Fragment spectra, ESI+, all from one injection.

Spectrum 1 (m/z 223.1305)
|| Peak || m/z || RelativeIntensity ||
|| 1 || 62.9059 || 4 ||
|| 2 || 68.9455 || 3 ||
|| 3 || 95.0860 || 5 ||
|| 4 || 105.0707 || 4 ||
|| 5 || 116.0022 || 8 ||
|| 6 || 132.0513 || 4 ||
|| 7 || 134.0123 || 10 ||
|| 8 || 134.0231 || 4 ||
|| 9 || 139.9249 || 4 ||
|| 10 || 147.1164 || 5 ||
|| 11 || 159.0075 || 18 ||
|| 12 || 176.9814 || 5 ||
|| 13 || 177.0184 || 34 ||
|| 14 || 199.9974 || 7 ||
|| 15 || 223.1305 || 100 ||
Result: No annotation. tR 4.2 min.

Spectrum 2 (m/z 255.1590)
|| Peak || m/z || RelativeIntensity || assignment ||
|| 1 || 57.0706 || 7 || C4H9+ ||
|| 2 || 83.0860 || 2 ||  ||
|| 3 || 95.0860 || 5 || C7H11+ ||
|| 4 || 107.0860 || 3 ||  ||
|| 5 || 109.1015 || 18 || C8H13+ ||
|| 6 || 111.0808 || 3 ||  ||
|| 7 || 123.0807 || 2 ||  ||
|| 8 || 123.1170 || 2 ||  ||
|| 9 || 125.0961 || 5 || C8H13O+ ||
|| 10 || 135.0804 || 3 ||  ||
|| 11 || 135.1166 || 3 ||  ||
|| 12 || 137.0962 || 7 || C9H13O+ ||
|| 13 || 139.0752 || 12 || C8H11O2+ ||
|| 14 || 149.1324 || 11 || C11H17+ ||
|| 15 || 151.1116 || 3 ||  ||
|| 16 || 151.1483 || 10 || C11H19+ ||
|| 17 || 153.0910 || 2 ||  ||
|| 18 || 167.1428 || 8 || C11H19O+ ||
|| 19 || 175.1483 || 2 ||  ||
|| 20 || 177.1277 || 1 ||  ||
|| 21 || 191.1431 || 5 || C13H19O+ ||
|| 22 || 193.1586 || 6 || C13H21O+ ||
|| 23 || 195.1379 || 100 || C12H19O2+ ||
|| 24 || 199.0965 || 1 ||  ||
|| 25 || 237.1484 || 2 ||  ||
|| 26 || 255.1586 || 6 || C14H23O4+ (precursor) ||
Result: C14H23O4+; most likely C14H22O4 as [M+H]+. No structure assigned. tR 4.8 min.

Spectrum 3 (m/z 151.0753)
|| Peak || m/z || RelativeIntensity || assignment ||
|| 1 || 65.0393 || 1 ||  ||
|| 2 || 79.0549 || 5 || C6H7+ ||
|| 3 || 91.0547 || 12 || C7H7+ ||
|| 4 || 105.0702 || 14 || C8H9+ ||
|| 5 || 107.0859 || 100 || C8H11+ ||
|| 6 || 109.0651 || 9 || C7H9O+ ||
|| 7 || 119.0603 || 3 ||  ||
|| 8 || 123.0806 || 2 ||  ||
|| 9 || 128.0192 || 1 ||  ||
|| 10 || 133.0648 || 5 || C9H9O+ ||
|| 11 || 151.0753 || 10 || C9H11O2+ (precursor) ||
Result: C9H11O2+; most likely C9H10O2 as [M+H]+. No structure assigned. Likely class: Benzene and substituted derivatives. tR 4.2 min.
Chance of each structure for C9H10O2 [M+H]+: 3,4-Dimethylbenzoic acid, Cc1ccc(C(=O)O)cc1C: 0.23 | Hydrocinnamic acid, O=C(O)CCc1ccccc1: 0.09 | 3,5-dimethylbenzoic acid, Cc1cc(C)cc(C(=O)O)c1: 0.08 | 2,3-dimethylbenzoic acid, Cc1cccc(C(=O)O)c1C: 0.07 | 2,4-dimethylbenzoic acid, Cc1ccc(C(=O)O)c(C)c1: 0.05 | other: 0.48

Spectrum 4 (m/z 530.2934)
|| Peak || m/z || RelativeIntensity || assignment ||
|| 1 || 70.0296 || 15 || C3H4NO+ ||
|| 2 || 86.0971 || 53 || C5H12N+ ||
|| 3 || 87.0558 || 100 || C3H7N2O+ ||
|| 4 || 88.0401 || 13 || C3H6NO2+ ||
|| 5 || 91.9737 || 5 ||  ||
|| 6 || 98.0246 || 6 || C4H4NO2+ ||
|| 7 || 127.0509 || 15 || C5H7N2O2+ ||
|| 8 || 144.0772 || 11 || C5H10N3O2+ ||
|| 9 || 154.0617 || 11 || C6H8N3O2+ ||
|| 10 || 155.0455 || 14 || C6H7N2O3+ ||
|| 11 || 158.9677 || 6 ||  ||
|| 12 || 171.0890 || 8 ||  ||
|| 13 || 172.0718 || 73 || C6H10N3O3+ ||
|| 14 || 183.1135 || 8 || C9H15N2O2+ ||
|| 15 || 200.1405 || 21 || C9H18N3O2+ ||
|| 16 || 227.0770 || 7 ||  ||
|| 17 || 228.1352 || 10 || C10H18N3O3+ ||
|| 18 || 240.1350 || 10 || C11H18N3O3+ ||
|| 19 || 243.9348 || 5 ||  ||
|| 20 || 251.0775 || 11 ||  ||
|| 21 || 252.0608 || 9 ||  ||
|| 22 || 258.1201 || 15 || C9H16N5O4+ ||
|| 23 || 268.1031 || 7 || C9H18NO8+ ||
|| 24 || 269.0878 || 25 || C10H13N4O5+ ||
|| 25 || 286.1145 || 67 || C10H16N5O5+ ||
|| 26 || 337.1522 || 8 || C15H21N4O5+ ||
|| 27 || 354.1803 || 11 || C17H26N2O6+• ||
|| 28 || 382.1737 || 10 || C16H24N5O6+ ||
|| 29 || 399.1974 || 24 ||  ||
|| 30 || 463.2900 || 5 ||  ||
|| 31 || 467.2608 || 6 ||  ||
Result: C22H40N7O8+; most likely C22H39N7O8 as [M+H]+. No structure assigned. Likely class: Polypeptides. tR 2.7 min.

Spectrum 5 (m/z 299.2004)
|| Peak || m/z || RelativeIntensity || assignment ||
|| 1 || 81.0705 || 14 || C6H9+ ||
|| 2 || 93.0704 || 9 || C7H9+ ||
|| 3 || 95.0863 || 10 || C7H11+ ||
|| 4 || 97.0659 || 6 || C6H9O+ ||
|| 5 || 105.0703 || 11 || C8H9+ ||
|| 6 || 105.8792 || 5 ||  ||
|| 7 || 107.0858 || 15 || C8H11+ ||
|| 8 || 109.1015 || 6 || C8H13+ ||
|| 9 || 119.0858 || 11 || C9H11+ ||
|| 10 || 121.1011 || 6 || C9H13+ ||
|| 11 || 131.0857 || 8 || C10H11+ ||
|| 12 || 133.1015 || 14 || C10H13+ ||
|| 13 || 135.0809 || 5 || C9H11O+ ||
|| 14 || 145.1013 || 14 || C11H13+ ||
|| 15 || 147.1168 || 7 || C11H15+ ||
|| 16 || 149.0966 || 10 || C10H13O+ ||
|| 17 || 151.1118 || 5 || C10H15O+ ||
|| 18 || 159.1164 || 6 || C12H15+ ||
|| 19 || 161.0958 || 7 || C11H13O+ ||
|| 20 || 161.1323 || 8 || C12H17+ ||
|| 21 || 169.1012 || 9 || C13H13+ ||
|| 22 || 171.1173 || 6 || C13H15+ ||
|| 23 || 173.1317 || 10 ||  ||
|| 24 || 175.1121 || 17 || C12H15O+ ||
|| 25 || 197.1326 || 13 || C15H17+ ||
|| 26 || 199.1489 || 7 || C15H19+ ||
|| 27 || 201.1275 || 9 || C14H17O+ ||
|| 28 || 211.1488 || 6 || C16H19+ ||
|| 29 || 225.1634 || 15 || C17H21+ ||
|| 30 || 239.1436 || 5 || C17H19O+ ||
|| 31 || 239.1783 || 6 ||  ||
|| 32 || 241.1594 || 8 || C17H21O+ ||
|| 33 || 253.1948 || 22 || C19H25+ ||
|| 34 || 263.1799 || 10 || C20H23+ ||
|| 35 || 281.1901 || 40 || C20H25O+ ||
|| 36 || 299.2001 || 100 || C20H27O2+ (precursor) ||
Result: Ion formula C20H27O2+; adduct and structure open. tR 6.0 min.

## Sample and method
Source: Mus musculus
Instrument: Q Exactive
Preparation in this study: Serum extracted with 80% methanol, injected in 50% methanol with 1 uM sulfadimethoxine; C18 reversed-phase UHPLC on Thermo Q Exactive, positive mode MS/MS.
Treatment: LCMV infection (lymphocytic choriomeningitis virus)
Extract: 80% methanol
Material: blood serum
Method: C18 RP UHPLC, Q Exactive, positive mode
Title: Lab Serum Samples 11122019
Accession: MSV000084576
